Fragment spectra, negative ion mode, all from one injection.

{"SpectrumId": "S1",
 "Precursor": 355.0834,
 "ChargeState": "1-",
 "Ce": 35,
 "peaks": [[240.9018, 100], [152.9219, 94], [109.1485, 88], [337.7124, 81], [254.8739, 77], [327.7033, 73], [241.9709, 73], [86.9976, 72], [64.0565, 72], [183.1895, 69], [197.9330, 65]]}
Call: No confident match or formula. tR 5.0 min.

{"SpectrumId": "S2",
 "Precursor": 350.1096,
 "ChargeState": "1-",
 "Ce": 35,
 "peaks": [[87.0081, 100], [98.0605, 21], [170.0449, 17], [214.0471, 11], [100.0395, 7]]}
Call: Likely formula C13H21NO10 ([M-H]-, ion C13H20NO10-). tR 5.0 min.
Structure candidates for C13H21NO10 [M-H]-, most likely first: 0.49 N-Acetyl-9-O-acetylneuraminic acid, CC(=O)NC1C(O)CC(O)(C(=O)O)OC1C(O)C(O)COC(C)=O; 0.11 7-O-Acetyl-N-acetylneuraminic acid, CC(=O)NC1C(O)CC(O)(C(=O)O)OC1C(OC(C)=O)C(O)CO; 0.06 CC(=O)NC1C(OC(C)=O)CC(O)(C(=O)O)OC1C(O)C(O)CO; 0.04 CC(=O)NC1C(O)CC(O)(C(=O)O)OC1C(O)C(CO)OC(C)=O; 0.30 none of these
Assigned peaks: 214.0471: C9H10O6-•; 170.0449: C7H8NO4-; 100.0395: C4H6NO2-; 98.0605: C5H8NO-; 87.0081: C3H3O3-

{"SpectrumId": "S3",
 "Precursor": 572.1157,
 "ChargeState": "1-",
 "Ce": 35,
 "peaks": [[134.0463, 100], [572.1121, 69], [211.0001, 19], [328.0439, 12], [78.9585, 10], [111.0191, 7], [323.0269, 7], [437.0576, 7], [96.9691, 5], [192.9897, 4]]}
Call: Likely formula C19H24N7O12P ([M-H]-, ion C19H23N7O12P-). tR 5.0 min.
Structure candidates for C19H24N7O12P [M-H]-, most likely first: 0.48 Nc1ncnc2c1ncn2C1OC(CO)C(OP(=O)(O)OCC2OC(n3ccc(=O)[nH]c3=O)C(O)C2O)C1O; 0.15 Uridylyladenosine, Nc1ncnc2c1ncn2C1OC(COP(=O)(O)OC2C(CO)OC(n3ccc(=O)[nH]c3=O)C2O)C(O)C1O; 0.07 Nc1ncnc2c1ncn2C1OC(CO)C(O)C1OP(=O)(O)OCC1OC(n2ccc(=O)[nH]c2=O)C(O)C1O; 0.05 Nc1ncnc2c1ncn2C1OC(COP(=O)(O)OC2C(O)C(CO)OC2n2ccc(O)nc2=O)C(O)C1O; 0.25 none of these
Assigned peaks: 572.1121: C19H23N7O12P- precursor; 211.0001: C5H8O7P-; 192.9897: C5H6O6P-; 134.0463: C5H4N5-; 111.0191: C4H3N2O2-; 96.9691: H2O4P-; 78.9585: O3P-

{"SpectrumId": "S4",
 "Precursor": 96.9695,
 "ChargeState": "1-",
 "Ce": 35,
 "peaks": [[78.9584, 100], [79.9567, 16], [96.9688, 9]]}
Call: The ion is H2O4P-. Possibly formed in the source. tR 5.0 min.
Assigned peaks: 96.9688: H2O4P- precursor; 78.9584: O3P- (loss of H2O)

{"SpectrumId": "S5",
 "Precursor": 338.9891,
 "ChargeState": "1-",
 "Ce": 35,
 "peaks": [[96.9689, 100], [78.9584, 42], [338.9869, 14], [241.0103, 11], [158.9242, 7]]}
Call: Likely formula C6H14O12P2 ([M-H]-, ion C6H13O12P2-). tR 5.1 min.
Structure candidates for C6H14O12P2 [M-H]-, most likely first: 0.30 Fosfructose, O=P(O)(O)OCC1OC(O)(COP(=O)(O)O)C(O)C1O; 0.14 1,6-di-O-phosphono-fructose, O=C(COP(=O)(O)O)C(O)C(O)C(O)COP(=O)(O)O; 0.13 Fructose 2,6-bisphosphate, O=P(O)(O)OCC1OC(CO)(OP(=O)(O)O)C(O)C1O; 0.43 none of these
Assigned peaks: 338.9869: C6H13O12P2- precursor; 241.0103: C6H10O8P- (loss of H3PO4); 96.9689: H2O4P-; 78.9584: O3P-

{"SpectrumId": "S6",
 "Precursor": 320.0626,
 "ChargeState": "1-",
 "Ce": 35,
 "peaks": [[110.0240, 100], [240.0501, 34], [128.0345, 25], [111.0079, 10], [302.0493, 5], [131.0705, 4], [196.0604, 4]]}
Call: Likely formula C11H15NO10 ([M-H]-, ion C11H14NO10-). tR 5.1 min.
Structure candidates for C11H15NO10 [M-H]-, most likely first: 0.47 O=C(O)CCC(NC(=O)CC(O)(CC(=O)O)C(=O)O)C(=O)O; 0.30 O=C(O)CCC(NC(=O)C(O)(CC(=O)O)CC(=O)O)C(=O)O; 0.23 none of these
Assigned peaks: 302.0493: C11H12NO9- (loss of H2O); 240.0501: C10H10NO6- (loss of CH4O4); 196.0604: C9H10NO4-; 131.0705: C6H11O3-; 128.0345: C5H6NO3-; 111.0079: C5H3O3-; 110.0240: C5H4NO2-

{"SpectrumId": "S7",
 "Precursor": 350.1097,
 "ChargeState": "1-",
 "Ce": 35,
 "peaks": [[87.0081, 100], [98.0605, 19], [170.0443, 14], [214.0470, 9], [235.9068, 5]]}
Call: Likely formula C13H21NO10 ([M-H]-, ion C13H20NO10-). tR 5.1 min.
Structure candidates for C13H21NO10 [M-H]-, most likely first: 0.49 N-Acetyl-9-O-acetylneuraminic acid, CC(=O)NC1C(O)CC(O)(C(=O)O)OC1C(O)C(O)COC(C)=O; 0.11 7-O-Acetyl-N-acetylneuraminic acid, CC(=O)NC1C(O)CC(O)(C(=O)O)OC1C(OC(C)=O)C(O)CO; 0.06 CC(=O)NC1C(OC(C)=O)CC(O)(C(=O)O)OC1C(O)C(O)CO; 0.04 CC(=O)NC1C(O)CC(O)(C(=O)O)OC1C(O)C(CO)OC(C)=O; 0.30 none of these
Assigned peaks: 170.0443: C7H8NO4-; 98.0605: C5H8NO-; 87.0081: C3H3O3-

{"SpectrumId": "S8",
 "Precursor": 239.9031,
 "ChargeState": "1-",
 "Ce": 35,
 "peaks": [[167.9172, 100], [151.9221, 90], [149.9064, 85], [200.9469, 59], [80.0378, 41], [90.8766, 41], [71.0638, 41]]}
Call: Not annotated. tR 5.1 min.

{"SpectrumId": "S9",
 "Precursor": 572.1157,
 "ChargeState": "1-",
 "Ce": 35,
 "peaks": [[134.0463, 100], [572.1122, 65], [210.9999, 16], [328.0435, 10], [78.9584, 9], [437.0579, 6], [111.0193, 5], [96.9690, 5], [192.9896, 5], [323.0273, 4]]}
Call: Likely formula C19H24N7O12P ([M-H]-, ion C19H23N7O12P-). tR 5.1 min.
Structure candidates for C19H24N7O12P [M-H]-, most likely first: 0.48 Nc1ncnc2c1ncn2C1OC(CO)C(OP(=O)(O)OCC2OC(n3ccc(=O)[nH]c3=O)C(O)C2O)C1O; 0.15 Uridylyladenosine, Nc1ncnc2c1ncn2C1OC(COP(=O)(O)OC2C(CO)OC(n3ccc(=O)[nH]c3=O)C2O)C(O)C1O; 0.07 Nc1ncnc2c1ncn2C1OC(CO)C(O)C1OP(=O)(O)OCC1OC(n2ccc(=O)[nH]c2=O)C(O)C1O; 0.05 Nc1ncnc2c1ncn2C1OC(COP(=O)(O)OC2C(O)C(CO)OC2n2ccc(O)nc2=O)C(O)C1O; 0.25 none of these
Assigned peaks: 572.1122: C19H23N7O12P- precursor; 210.9999: C5H8O7P-; 192.9896: C5H6O6P-; 134.0463: C5H4N5-; 111.0193: C4H3N2O2-; 96.9690: H2O4P-; 78.9584: O3P-

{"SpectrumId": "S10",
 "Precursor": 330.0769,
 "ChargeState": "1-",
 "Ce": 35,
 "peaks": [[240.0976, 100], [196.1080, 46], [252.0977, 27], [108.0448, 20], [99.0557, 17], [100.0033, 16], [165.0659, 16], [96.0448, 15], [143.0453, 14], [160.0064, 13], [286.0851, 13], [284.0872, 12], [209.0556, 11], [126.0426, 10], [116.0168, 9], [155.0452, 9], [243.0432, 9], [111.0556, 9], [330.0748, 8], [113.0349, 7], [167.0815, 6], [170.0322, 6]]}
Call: The ion is C12H16N3O6S-. tR 5.1 min.
Assigned peaks: 330.0748: C12H16N3O6S- precursor; 286.0851: C11H16N3O4S- (loss of CO2); 284.0872: C11H14N3O6- (loss of CH2S); 252.0977: C11H14N3O4- (loss of CH2O2S); 243.0432: C9H11N2O4S- (loss of C3H5NO2); 240.0976: C10H14N3O4- (loss of C2H2O2S); 209.0556: C9H9N2O4-; 196.1080: C9H14N3O2-; 167.0815: C8H11N2O2-; 165.0659: C8H9N2O2-; 160.0064: C5H6NO3S-; 155.0452: C6H7N2O3-; 143.0453: C5H7N2O3-; 126.0426: C5H6N2O2-•; 116.0168: C4H6NOS-; 113.0349: C4H5N2O2-; 111.0556: C5H7N2O-; 108.0448: C6H6NO-; 100.0033: C3H2NO3-; 99.0557: C4H7N2O-; 96.0448: C5H6NO-

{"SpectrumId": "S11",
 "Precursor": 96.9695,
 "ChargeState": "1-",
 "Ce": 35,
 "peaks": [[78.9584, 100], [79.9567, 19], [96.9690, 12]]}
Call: The ion is H2O4P-. Possibly formed in the source. tR 5.1 min.
Assigned peaks: 96.9690: H2O4P- precursor; 78.9584: O3P- (loss of H2O)

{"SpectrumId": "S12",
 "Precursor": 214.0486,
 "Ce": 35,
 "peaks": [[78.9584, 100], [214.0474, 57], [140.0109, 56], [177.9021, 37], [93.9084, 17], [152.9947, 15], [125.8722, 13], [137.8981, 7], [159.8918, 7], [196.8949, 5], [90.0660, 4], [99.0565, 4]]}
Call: Unknown. tR 5.1 min.

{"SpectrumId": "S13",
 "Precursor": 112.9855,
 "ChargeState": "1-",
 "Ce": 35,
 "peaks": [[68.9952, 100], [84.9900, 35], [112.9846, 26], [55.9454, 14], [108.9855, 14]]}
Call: Likely formula C2HF3O2 ([M-H]-, ion C2F3O2-). tR 5.2 min.
Structure candidates for C2HF3O2 [M-H]-, most likely first: 0.44 Trifluoroacetic acid, O=C(O)C(F)(F)F; 0.19 2,2-difluoro-2-hydroxyacetyl fluoride, O=C(F)C(O)(F)F; 0.37 none of these
Assigned peaks: 112.9846: C2F3O2- precursor; 84.9900: CF3O- (loss of CO); 68.9952: CF3- (loss of CO2)

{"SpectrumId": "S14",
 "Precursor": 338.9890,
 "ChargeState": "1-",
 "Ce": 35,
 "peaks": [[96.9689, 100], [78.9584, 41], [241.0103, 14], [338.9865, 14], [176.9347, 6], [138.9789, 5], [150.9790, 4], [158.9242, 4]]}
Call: Likely formula C6H14O12P2 ([M-H]-, ion C6H13O12P2-). tR 5.2 min.
Structure candidates for C6H14O12P2 [M-H]-, most likely first: 0.30 Fosfructose, O=P(O)(O)OCC1OC(O)(COP(=O)(O)O)C(O)C1O; 0.14 1,6-di-O-phosphono-fructose, O=C(COP(=O)(O)O)C(O)C(O)C(O)COP(=O)(O)O; 0.13 Fructose 2,6-bisphosphate, O=P(O)(O)OCC1OC(CO)(OP(=O)(O)O)C(O)C1O; 0.43 none of these
Assigned peaks: 338.9865: C6H13O12P2- precursor; 241.0103: C6H10O8P- (loss of H3PO4); 150.9790: C3H4O5P-; 138.9789: C2H4O5P-; 96.9689: H2O4P-; 78.9584: O3P-

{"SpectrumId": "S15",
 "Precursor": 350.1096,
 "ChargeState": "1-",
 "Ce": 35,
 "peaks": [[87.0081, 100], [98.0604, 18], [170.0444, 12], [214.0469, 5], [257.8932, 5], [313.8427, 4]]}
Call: Likely formula C13H21NO10 ([M-H]-, ion C13H20NO10-). tR 5.2 min.
Structure candidates for C13H21NO10 [M-H]-, most likely first: 0.49 N-Acetyl-9-O-acetylneuraminic acid, CC(=O)NC1C(O)CC(O)(C(=O)O)OC1C(O)C(O)COC(C)=O; 0.11 7-O-Acetyl-N-acetylneuraminic acid, CC(=O)NC1C(O)CC(O)(C(=O)O)OC1C(OC(C)=O)C(O)CO; 0.06 CC(=O)NC1C(OC(C)=O)CC(O)(C(=O)O)OC1C(O)C(O)CO; 0.04 CC(=O)NC1C(O)CC(O)(C(=O)O)OC1C(O)C(CO)OC(C)=O; 0.30 none of these
Assigned peaks: 170.0444: C7H8NO4-; 98.0604: C5H8NO-; 87.0081: C3H3O3-

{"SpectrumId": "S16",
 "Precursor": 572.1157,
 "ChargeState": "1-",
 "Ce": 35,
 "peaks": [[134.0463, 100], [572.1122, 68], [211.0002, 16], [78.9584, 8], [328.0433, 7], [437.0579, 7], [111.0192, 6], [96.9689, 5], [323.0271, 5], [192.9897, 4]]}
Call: Likely formula C19H24N7O12P ([M-H]-, ion C19H23N7O12P-). tR 5.2 min.
Structure candidates for C19H24N7O12P [M-H]-, most likely first: 0.48 Nc1ncnc2c1ncn2C1OC(CO)C(OP(=O)(O)OCC2OC(n3ccc(=O)[nH]c3=O)C(O)C2O)C1O; 0.15 Uridylyladenosine, Nc1ncnc2c1ncn2C1OC(COP(=O)(O)OC2C(CO)OC(n3ccc(=O)[nH]c3=O)C2O)C(O)C1O; 0.07 Nc1ncnc2c1ncn2C1OC(CO)C(O)C1OP(=O)(O)OCC1OC(n2ccc(=O)[nH]c2=O)C(O)C1O; 0.05 Nc1ncnc2c1ncn2C1OC(COP(=O)(O)OC2C(O)C(CO)OC2n2ccc(O)nc2=O)C(O)C1O; 0.25 none of these
Assigned peaks: 572.1122: C19H23N7O12P- precursor; 211.0002: C5H8O7P-; 192.9897: C5H6O6P-; 134.0463: C5H4N5-; 111.0192: C4H3N2O2-; 96.9689: H2O4P-; 78.9584: O3P-

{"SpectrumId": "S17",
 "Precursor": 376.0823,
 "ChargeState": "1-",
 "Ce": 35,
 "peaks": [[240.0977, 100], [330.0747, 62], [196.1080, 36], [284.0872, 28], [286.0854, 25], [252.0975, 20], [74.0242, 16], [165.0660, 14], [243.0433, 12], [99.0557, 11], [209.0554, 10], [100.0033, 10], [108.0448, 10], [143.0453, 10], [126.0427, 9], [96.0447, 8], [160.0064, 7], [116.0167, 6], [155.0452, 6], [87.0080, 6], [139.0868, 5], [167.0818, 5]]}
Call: The ion is C13H18N3O8S-. tR 5.2 min.
Assigned peaks: 330.0747: C12H16N3O6S- (loss of CH2O2); 286.0854: C11H16N3O4S- (loss of C2H2O4); 284.0872: C11H14N3O6- (loss of C2H4O2S); 252.0975: C11H14N3O4-; 243.0433: C9H11N2O4S-; 240.0977: C10H14N3O4-; 209.0554: C9H9N2O4-; 196.1080: C9H14N3O2-; 167.0818: C8H11N2O2-; 165.0660: C8H9N2O2-; 160.0064: C5H6NO3S-; 155.0452: C6H7N2O3-; 143.0453: C5H7N2O3-; 139.0868: C7H11N2O-; 116.0167: C4H6NOS-; 108.0448: C6H6NO-; 100.0033: C3H2NO3-; 99.0557: C4H7N2O-; 96.0447: C5H6NO-; 87.0080: C3H3O3-; 74.0242: C2H4NO2-

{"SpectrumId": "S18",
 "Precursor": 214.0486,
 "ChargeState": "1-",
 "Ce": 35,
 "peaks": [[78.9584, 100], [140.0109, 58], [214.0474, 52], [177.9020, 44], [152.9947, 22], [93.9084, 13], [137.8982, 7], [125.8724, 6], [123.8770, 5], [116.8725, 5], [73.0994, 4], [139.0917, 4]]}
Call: No annotation. tR 5.2 min.

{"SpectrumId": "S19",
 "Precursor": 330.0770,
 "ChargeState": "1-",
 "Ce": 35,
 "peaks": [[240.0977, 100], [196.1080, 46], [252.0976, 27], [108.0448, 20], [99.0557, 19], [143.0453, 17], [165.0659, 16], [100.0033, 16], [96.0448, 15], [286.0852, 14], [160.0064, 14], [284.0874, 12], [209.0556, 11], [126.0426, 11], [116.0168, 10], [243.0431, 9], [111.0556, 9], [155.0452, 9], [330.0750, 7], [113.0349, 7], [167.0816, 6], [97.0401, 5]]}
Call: The ion is C12H16N3O6S-. Likely class: Carboxylic acids and derivatives. tR 5.2 min.
Assigned peaks: 330.0750: C12H16N3O6S- precursor; 286.0852: C11H16N3O4S- (loss of CO2); 284.0874: C11H14N3O6- (loss of CH2S); 252.0976: C11H14N3O4- (loss of CH2O2S); 243.0431: C9H11N2O4S- (loss of C3H5NO2); 240.0977: C10H14N3O4- (loss of C2H2O2S); 209.0556: C9H9N2O4-; 196.1080: C9H14N3O2-; 167.0816: C8H11N2O2-; 165.0659: C8H9N2O2-; 160.0064: C5H6NO3S-; 155.0452: C6H7N2O3-; 143.0453: C5H7N2O3-; 126.0426: C5H6N2O2-•; 116.0168: C4H6NOS-; 113.0349: C4H5N2O2-; 111.0556: C5H7N2O-; 108.0448: C6H6NO-; 100.0033: C3H2NO3-; 99.0557: C4H7N2O-; 97.0401: C4H5N2O-; 96.0448: C5H6NO-

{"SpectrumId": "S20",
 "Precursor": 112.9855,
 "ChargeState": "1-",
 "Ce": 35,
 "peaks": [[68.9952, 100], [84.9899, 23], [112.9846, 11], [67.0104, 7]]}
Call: Likely formula C2HF3O2 ([M-H]-, ion C2F3O2-). Likely class: Carboxylic acids and derivatives. tR 5.2 min.
Structure candidates for C2HF3O2 [M-H]-, most likely first: 0.49 Trifluoroacetic acid, O=C(O)C(F)(F)F; 0.18 2,2-difluoro-2-hydroxyacetyl fluoride, O=C(F)C(O)(F)F; 0.33 none of these
Assigned peaks: 112.9846: C2F3O2- precursor; 84.9899: CF3O- (loss of CO); 68.9952: CF3- (loss of CO2)

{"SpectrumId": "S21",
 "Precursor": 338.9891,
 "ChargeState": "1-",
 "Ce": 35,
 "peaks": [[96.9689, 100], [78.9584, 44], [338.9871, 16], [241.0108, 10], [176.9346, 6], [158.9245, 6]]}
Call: Likely formula C6H14O12P2 ([M-H]-, ion C6H13O12P2-). tR 5.3 min.
Structure candidates for C6H14O12P2 [M-H]-, most likely first: 0.30 Fosfructose, O=P(O)(O)OCC1OC(O)(COP(=O)(O)O)C(O)C1O; 0.14 1,6-di-O-phosphono-fructose, O=C(COP(=O)(O)O)C(O)C(O)C(O)COP(=O)(O)O; 0.13 Fructose 2,6-bisphosphate, O=P(O)(O)OCC1OC(CO)(OP(=O)(O)O)C(O)C1O; 0.43 none of these
Assigned peaks: 338.9871: C6H13O12P2- precursor; 241.0108: C6H10O8P- (loss of H3PO4); 96.9689: H2O4P-; 78.9584: O3P-

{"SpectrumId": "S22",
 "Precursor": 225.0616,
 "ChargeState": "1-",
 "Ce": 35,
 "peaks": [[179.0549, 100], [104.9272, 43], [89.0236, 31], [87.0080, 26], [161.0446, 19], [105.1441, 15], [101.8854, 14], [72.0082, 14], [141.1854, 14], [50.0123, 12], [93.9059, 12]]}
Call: The ion is C7H13O8-. Likely class: Organooxygen compounds. tR 5.3 min.
Assigned peaks: 179.0549: C6H11O6- (loss of CH2O2); 161.0446: C6H9O5- (loss of CH2O2 + H2O); 89.0236: C3H5O3-; 87.0080: C3H3O3-

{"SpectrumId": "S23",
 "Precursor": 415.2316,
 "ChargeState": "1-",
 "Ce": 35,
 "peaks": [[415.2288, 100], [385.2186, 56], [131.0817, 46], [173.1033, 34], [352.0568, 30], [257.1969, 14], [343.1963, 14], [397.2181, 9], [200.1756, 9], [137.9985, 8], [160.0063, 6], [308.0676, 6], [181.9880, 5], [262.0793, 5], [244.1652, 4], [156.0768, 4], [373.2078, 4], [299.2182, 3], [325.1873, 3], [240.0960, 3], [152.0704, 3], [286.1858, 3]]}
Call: Likely formula C17H32N6O6 ([M-H]-, ion C17H31N6O6-). Likely class: Polypeptides. tR 5.3 min.
Assigned peaks: 415.2288: C17H31N6O6- precursor; 397.2181: C17H29N6O5- (loss of H2O); 385.2186: C16H29N6O5- (loss of CH2O); 373.2078: C16H29N4O6- (loss of CH2N2); 343.1963: C15H27N4O5- (loss of C2H4N2O); 325.1873: C15H25N4O4- (loss of C2H6N2O2); 299.2182: C13H27N6O2-; 286.1858: C12H24N5O3-; 257.1969: C12H25N4O2-; 244.1652: C11H22N3O3-; 200.1756: C10H22N3O-; 173.1033: C6H13N4O2-; 156.0768: C6H10N3O2-; 152.0704: C8H10NO2-; 131.0817: C5H11N2O2-

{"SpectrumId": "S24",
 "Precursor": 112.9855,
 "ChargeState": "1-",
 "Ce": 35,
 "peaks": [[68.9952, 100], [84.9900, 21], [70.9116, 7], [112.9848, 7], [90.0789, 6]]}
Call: Likely formula C2HF3O2 ([M-H]-, ion C2F3O2-). tR 5.3 min.
Structure candidates for C2HF3O2 [M-H]-, most likely first: 0.49 Trifluoroacetic acid, O=C(O)C(F)(F)F; 0.20 2,2-difluoro-2-hydroxyacetyl fluoride, O=C(F)C(O)(F)F; 0.31 none of these
Assigned peaks: 112.9848: C2F3O2- precursor; 84.9900: CF3O- (loss of CO); 68.9952: CF3- (loss of CO2)

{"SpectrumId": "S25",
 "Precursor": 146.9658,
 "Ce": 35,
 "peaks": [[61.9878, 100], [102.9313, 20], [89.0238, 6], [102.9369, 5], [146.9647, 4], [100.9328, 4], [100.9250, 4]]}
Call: Unassigned. tR 5.3 min.

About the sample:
Organism: Homo sapiens
Mass spectrometer: Thermo Fusion Tribrid Orbitrap
Study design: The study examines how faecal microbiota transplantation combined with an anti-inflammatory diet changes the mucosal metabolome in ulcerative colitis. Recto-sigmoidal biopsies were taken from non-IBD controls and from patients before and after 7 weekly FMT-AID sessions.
Sample metadata: treatment: none (non-IBD control); clinical group: non-IBD control; material: colon biopsy; chromatography: Reversed phase; ACQUITY UPLC CSH C18 (100 x 1 mm, 1.7 um); factor: Control
Study: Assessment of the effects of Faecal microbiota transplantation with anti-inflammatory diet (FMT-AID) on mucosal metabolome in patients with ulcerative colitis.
